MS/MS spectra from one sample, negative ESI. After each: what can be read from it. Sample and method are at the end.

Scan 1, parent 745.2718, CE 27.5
- (59.0139, 14%) "C2H3O2-"
- (71.0140, 7%) "C3H3O2-"
- (89.0246, 10%) "C3H5O3-"
- (119.0349, 4%)
- (121.0296, 5%) "C7H5O2-"
- (122.0377, 11%) "C7H6O2-•"
- (136.0167, 11%) "C7H4O3-•"
- (145.0296, 6%) "C9H5O2-"
- (149.0246, 11%) "C8H5O3-"
- (150.0324, 92%) "C8H6O3-•"
- (151.0404, 15%) "C8H7O3-"
- (161.0247, 5%) "C9H5O3-"
- (162.0320, 4%)
- (165.0559, 100%) "C9H9O3-"
- (166.0272, 8%)
- (180.0431, 6%)
- (181.0509, 11%) "C9H9O4-"
- (195.0664, 88%) "C10H11O4-"
- (322.9966, 6%)
- (357.1342, 7%) "C20H21O6-"
- (387.1454, 25%) "C21H23O7-"
- (583.2192, 18%) "C31H35O11-"
Call: Likely formula C37H46O16 ([M-H]-, ion C37H45O16-). Class: Lignan glycosides. Estimated probability 0.99.

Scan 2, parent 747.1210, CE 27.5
- (110.0011, 21%)
- (111.0090, 16%) "C5H3O3-"
- (117.0348, 11%) "C8H5O-"
- (123.0089, 11%)
- (139.0039, 25%)
- (141.0195, 12%) "C6H5O4-"
- (165.9910, 29%)
- (166.9988, 53%)
- (227.0352, 18%) "C13H7O4-"
- (251.0352, 9%)
- (255.0302, 20%)
- (279.0296, 13%)
- (295.0251, 8%)
- (297.0400, 13%) "C16H9O6-"
- (329.0519, 31%) "C13H13O10-"
- (417.0619, 100%) "C23H13O8-"
- (418.0667, 9%)
- (443.0411, 23%)
- (584.0588, 8%)
- (585.0682, 92%) "C30H17O13-"
- (586.0715, 13%)
- (747.1208, 45%) "precursor"
Call: Composition C36H27O18-; not identified further. Estimated probability 0.98.

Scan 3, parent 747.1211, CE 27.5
- (111.0088, 9%) "C5H3O3-"
- (117.0348, 8%) "C8H5O-"
- (123.0087, 10%)
- (136.9881, 9%)
- (139.0039, 17%)
- (164.9828, 31%)
- (226.0270, 8%)
- (227.0351, 11%) "C13H7O4-"
- (229.0145, 9%)
- (255.0301, 20%)
- (256.0376, 11%) "C14H8O5-•"
- (257.0456, 13%) "C14H9O5-"
- (283.0247, 9%)
- (285.0402, 8%) "C15H9O6-"
- (417.0617, 7%) "C23H13O8-"
- (422.0280, 32%)
- (423.0347, 29%)
- (433.0578, 12%) "C23H13O9-"
- (584.0582, 14%)
- (585.0679, 100%) "C30H17O13-"
- (586.0684, 12%)
- (747.1203, 95%) "precursor"
Call: Likely formula C36H28O18 ([M-H]-, ion C36H27O18-). Estimated probability 0.98.

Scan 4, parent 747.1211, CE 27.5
- (59.0138, 2%)
- (133.0298, 9%) "C8H5O2-"
- (151.0040, 4%)
- (199.0401, 2%)
- (201.0198, 2%)
- (227.0350, 8%) "C13H7O4-"
- (243.0306, 2%)
- (251.0347, 2%)
- (255.0299, 8%)
- (269.0453, 3%)
- (271.0251, 3%)
- (279.0284, 2%)
- (297.0402, 4%) "C16H9O6-"
- (299.0196, 2%)
- (433.0565, 100%) "C23H13O9-"
- (434.0596, 8%)
- (459.0364, 4%)
- (585.0678, 18%) "C30H17O13-"
- (586.0679, 3%)
- (747.1204, 25%) "precursor"
Call: Likely formula C36H28O18 ([M-H]-, ion C36H27O18-). Estimated probability 0.97.

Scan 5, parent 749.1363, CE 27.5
- (59.0138, 5%) "C2H3O2-"
- (65.0033, 18%) "C4HO-"
- (71.0139, 4%) "C3H3O2-"
- (85.0296, 10%) "C4H5O2-"
- (93.0346, 3%)
- (95.0141, 6%) "C5H3O2-"
- (99.0087, 3%)
- (111.0088, 4%) "C5H3O3-"
- (113.0245, 21%) "C5H5O3-"
- (119.0505, 20%) "C8H7O-"
- (123.0091, 3%)
- (136.9882, 12%)
- (139.0040, 12%)
- (153.0195, 25%) "C7H5O4-"
- (166.9986, 18%)
- (175.0253, 15%) "C6H7O6-"
- (181.0144, 14%) "C8H5O5-"
- (193.0147, 4%)
- (241.0506, 7%) "C14H9O4-"
- (269.0458, 5%) "C15H9O5-"
- (287.0562, 100%) "C15H11O6-"
- (463.0888, 38%) "C21H19O12-"
Call: Best ion formula, uncertain: C36H29O18-. Estimated probability 0.83.

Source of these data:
Study organism: Scutellaria barbata
Mass spectrometer: Q Exactive
Dataset: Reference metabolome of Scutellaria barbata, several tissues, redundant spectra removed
